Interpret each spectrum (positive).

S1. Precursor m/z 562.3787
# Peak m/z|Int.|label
103.076|100|C5H11O2+
147.102|70|C7H15O3+
219.076|26|
545.271|10|
193.099|9|
104.079|8|
148.108|7|
249.165|7|C19H21+
133.087|7|C6H13O3+
191.129|6|C9H19O4+
177.111|6|C8H17O4+
122.082|6|
271.154|5|C14H23O5+
216.914|5|
178.069|5|
263.105|5|
337.223|5|
370.217|5|
371.232|5|C16H35O9+
89.059|5|C4H9O2+
172.106|5|
108.070|4|
341.215|4|C15H33O8+
167.126|4|
254.107|4|
449.114|4|
205.142|4|C10H21O4+
319.162|4|
The ion is C25H56NO12+. (p = 0.99). Observed at 4.2 min.

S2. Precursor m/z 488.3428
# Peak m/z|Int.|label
103.076|100|C5H11O2+
89.060|28|C4H9O2+
131.107|26|C7H15O2+
488.340|22|precursor
147.102|21|C7H15O3+
177.110|14|
175.134|12|C9H19O3+
133.087|11|C6H13O3+
471.316|10|C22H47O10+ (NH3 lost)
117.093|8|C6H13O2+
104.078|6|
148.106|6|
221.139|6|C10H21O5+
172.093|6|
149.068|5|
429.271|5|C19H41O10+ (C3H9N lost)
385.240|5|C17H37O9+
456.930|4|
486.268|4|
87.046|4|C4H7O2+
265.163|4|C12H25O6+
280.884|4|
356.011|4|
250.018|4|
87.081|3|
197.065|3|
254.098|3|
305.916|3|
Ion C22H50NO10+, likely [M+NH4]+ of C22H46O10; structure open. (p = 0.95). Observed at 4.2 min.
Chance of each structure for C22H46O10 [M+NH4]+: CCCOCCOCCOCCOCCOCCOCCOCCOCCOCCOC (0.49); COCCOCCOCCOCCOCCOCCOCCOCCOCCOC(C)C (0.14); something else (0.37)

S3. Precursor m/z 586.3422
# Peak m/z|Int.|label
155.071|100|C8H11O3+
173.081|80|C8H13O4+
261.133|68|C12H21O6+
217.108|52|C10H17O5+
305.160|29|C14H25O7+
569.315|24|C26H49O13+ (NH3 lost)
586.343|15|precursor
199.097|14|C10H15O4+
111.045|13|C6H7O2+
349.185|13|C16H29O8+
133.086|12|C6H13O3+
262.137|11|
156.074|11|
137.061|11|C8H9O2+
89.060|7|C4H9O2+
287.148|7|C14H23O6+
570.321|7|
174.084|7|
393.212|7|C18H33O9+
218.111|6|
243.123|6|C12H19O5+
437.237|6|C20H37O10+
127.075|6|C7H11O2+
306.162|5|
181.086|5|C10H13O3+
481.262|4|C22H41O11+
177.113|4|C8H17O4+
331.175|3|
Ion C26H52NO13+, likely [M+NH4]+ of C26H48O13; structure open. (p = 0.91). Observed at 4.2 min.

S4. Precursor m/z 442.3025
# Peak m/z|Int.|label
103.076|100|C5H11O2+
129.092|25|C7H13O2+
87.045|24|C4H7O2+
133.086|22|C6H13O3+
147.102|19|C7H15O3+
89.059|17|C4H9O2+
442.302|16|precursor
117.090|10|C6H13O2+
131.069|5|C6H11O3+
175.096|4|C8H15O4+
177.114|4|C8H17O4+
85.065|4|C5H9O+
104.079|3|
173.118|3|
425.271|3|
221.141|2|
191.126|2|
134.092|2|
261.169|2|
323.205|2|
232.114|2|
313.206|2|
88.049|2|
113.058|1|
279.191|1|
217.141|1|
114.919|1|
305.198|1|
Ion C20H44NO9+, likely [M+NH4]+ of C20H40O9; structure open. Likely class: Organooxygen compounds. (p = 0.90). Observed at 4.0 min.
Chance of each structure for C20H40O9 [M+NH4]+: C=CCOCCOCCOCCOCCOCCOCCOCCOCCOC (0.44); COCCOCCOCCOCCOCCOCCOCCC(=O)OC(C)(C)C (0.04); C=C(C)OCCOCCOCCOCCOCCOCCOCCOCCOC (in silico) (0.03); something else (0.49)

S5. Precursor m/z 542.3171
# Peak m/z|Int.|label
155.071|100|C8H11O3+
173.081|74|C8H13O4+
261.134|59|C12H21O6+
217.108|44|C10H17O5+
305.159|23|C14H25O7+
525.289|19|C24H45O12+ (NH3 lost)
111.044|13|C6H7O2+
542.317|11|precursor
349.186|10|C16H29O8+
156.073|9|
199.097|8|C10H15O4+
133.086|8|C6H13O3+
262.136|7|
137.060|7|C8H9O2+
174.084|7|
393.212|7|C18H33O9+
526.293|5|
243.122|5|C12H19O5+
287.149|5|C14H23O6+
218.110|4|
306.162|4|
89.060|4|
437.238|3|
181.086|3|
481.260|3|
177.113|3|
331.173|3|
109.066|3|
Ion C24H48NO12+, likely [M+NH4]+ of C24H44O12; structure open. (p = 0.93). Observed at 4.1 min.

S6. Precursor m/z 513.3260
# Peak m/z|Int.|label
103.076|100|C5H11O2+
87.045|45|C4H7O2+
89.060|30|C4H9O2+
129.091|28|C7H13O2+
147.103|22|C7H15O3+
117.092|16|C6H13O2+
133.085|15|C6H13O3+
104.078|12|
259.115|12|
173.117|11|C9H17O3+
177.115|10|
273.069|10|
148.106|9|
85.064|8|C5H9O+
219.078|8|
107.967|7|
86.061|7|
280.112|6|
163.008|6|
222.949|6|
453.183|6|
186.119|6|
319.138|6|
176.103|6|
276.837|6|
156.100|6|
145.019|6|
155.072|6|C8H11O3+
The ion is C24H49O11+. Another ion of the same compound would help confirm this. (p = 0.96). Observed at 4.2 min.

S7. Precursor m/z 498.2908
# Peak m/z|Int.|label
155.071|100|C8H11O3+
173.082|78|C8H13O4+
261.134|48|C12H21O6+
217.108|38|C10H17O5+
305.160|23|C14H25O7+
481.264|18|C22H41O11+ (NH3 lost)
111.044|13|C6H7O2+
349.186|12|C16H29O8+
156.075|9|
137.060|9|C8H9O2+
498.289|8|precursor
262.137|8|
174.085|8|
218.110|7|
199.097|7|C10H15O4+
133.085|7|C6H13O3+
393.212|5|C18H33O9+
482.266|5|
127.076|4|
109.065|4|
243.124|3|
306.163|3|
287.151|3|
437.237|3|
89.061|3|
197.118|3|
157.074|3|
99.045|2|
Ion C22H44NO11+, likely [M+NH4]+ of C22H40O11; structure open. (p = 0.91). Observed at 4.1 min.

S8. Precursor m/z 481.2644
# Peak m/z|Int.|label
155.071|100|C8H11O3+
173.081|47|C8H13O4+
217.108|24|C10H17O5+
261.134|20|C12H21O6+
111.044|19|C6H7O2+
156.075|10|
305.160|8|C14H25O7+
479.198|8|
479.282|7|
137.060|6|C8H9O2+
127.076|5|C7H11O2+
113.060|4|C6H9O2+
218.110|4|
83.050|4|
89.058|4|
199.098|3|
101.061|3|
133.087|3|
243.120|3|
262.135|3|
174.083|3|
181.086|3|
109.064|3|
129.055|2|
349.186|2|
89.025|2|
115.038|2|
219.116|2|
Ion C22H41O11+, likely [M+H]+ of C22H40O11; structure open. (p = 0.90). Observed at 4.1 min.
Chance of each structure: O=C1CCCCC(=O)OCCOCCOCCOCCOCCOCCOCCOCCO1 as [M+H]+ (in silico) (0.09); O=C(CCCCC(=O)OCCOCCOCCOCCO)OCCOCCOCCOCCO as [M+H-H2O]+ (0.04); something else (0.87)

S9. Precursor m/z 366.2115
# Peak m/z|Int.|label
155.071|100|C8H11O3+
173.082|38|C8H13O4+
217.107|21|C10H17O5+
111.044|18|C6H7O2+
261.133|14|C12H21O6+
349.184|9|C16H29O8+ (NH3 lost)
156.074|7|
193.097|7|
231.111|6|
127.075|5|C7H11O2+
259.105|5|
218.112|4|
149.071|4|
83.050|4|C5H7O+
113.061|4|C6H9O2+
199.094|4|
137.060|4|
101.060|4|
305.159|3|
99.046|3|
241.094|3|
262.133|3|
306.161|2|
129.055|2|
259.048|2|
249.126|2|
110.088|2|
103.079|2|
Ion C16H32NO8+, likely [M+NH4]+ of C16H28O8; structure open. (p = 0.96). Observed at 3.8 min.

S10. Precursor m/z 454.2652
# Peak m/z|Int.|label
155.071|100|C8H11O3+
173.082|70|C8H13O4+
261.134|42|C12H21O6+
217.108|36|C10H17O5+
305.160|19|C14H25O7+
111.044|17|C6H7O2+
437.238|17|C20H37O10+ (NH3 lost)
156.074|9|
137.060|8|C8H9O2+
349.185|8|C16H29O8+
174.085|7|
454.263|6|precursor
133.087|6|C6H13O3+
199.097|6|C10H15O4+
262.137|5|
218.111|4|
438.242|4|
393.212|3|
127.075|3|
101.060|3|
306.162|2|
181.086|2|
243.124|2|
177.113|2|
89.060|2|
287.147|2|
109.065|2|
113.060|1|
Ion C20H40NO10+, likely [M+NH4]+ of C20H36O10; structure open. (p = 0.99). Observed at 4.0 min.
Chance of each structure for C20H36O10 [M+NH4]+: O=C1CCCCC(=O)OCCOCCOCCOCCOCCOCCOCCO1 (in silico) (0.15); something else (0.85)

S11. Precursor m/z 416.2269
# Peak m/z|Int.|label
202.108|100|C9H16NO4+
216.123|45|C10H18NO4+
159.066|24|C7H11O4+
145.050|23|C6H9O4+
123.117|18|C9H15+
416.228|13|
115.039|12|C5H7O3+
102.093|11|C5H12NO+
99.044|11|C5H7O2+
217.130|7|
242.138|7|C12H20NO4+
228.123|7|C11H18NO4+
81.068|6|
95.085|6|C7H11+
162.076|6|C6H12NO4+
128.110|6|
243.145|5|
101.025|5|C4H5O3+
203.111|4|
160.066|4|
296.896|4|
253.140|4|
124.125|4|
229.127|3|
348.852|3|
414.223|3|
144.061|3|
108.095|3|
Ion C20H34NO8+, likely [M+H]+ of C20H33NO8; structure open. (p = 0.90). Observed at 3.0 min.
Chance of each structure for C20H33NO8 [M+H]+: COC(=O)CCC(=O)OC1CC(C)(C)N(CCOC(=O)CCC(=O)O)C(C)(C)C1 (in silico) (0.21); something else (0.79)

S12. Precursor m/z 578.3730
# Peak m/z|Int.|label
103.076|100|C5H11O2+
177.112|63|C8H17O4+
133.086|63|C6H13O3+
89.060|59|C4H9O2+
147.102|44|C7H15O3+
578.367|40|
175.102|28|
562.347|27|C24H52NO13+ (CH4 lost)
382.050|22|
561.344|22|C25H53O13+ (NH3 lost)
191.128|19|C9H19O4+
517.324|19|C23H49O12+ (C2H7NO lost)
336.924|18|
347.115|18|
401.258|17|
88.048|16|
480.951|16|
259.121|15|
361.183|15|
51.023|14|C4H3+
202.979|14|
181.039|14|
221.142|14|
178.122|13|C11H16NO+
239.167|13|C14H23O3+
507.786|13|
105.080|13|
130.087|13|
The ion is C25H56NO13+. (p = 0.92). Observed at 3.5 min.

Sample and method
Instrument: maXis
This injection: run type: blank; method: C18 reversed phase, positive mode, LC-MS/MS, maXis Impact
Study: Swab background analysis of catchall buccal swabs
Tags: Swab background
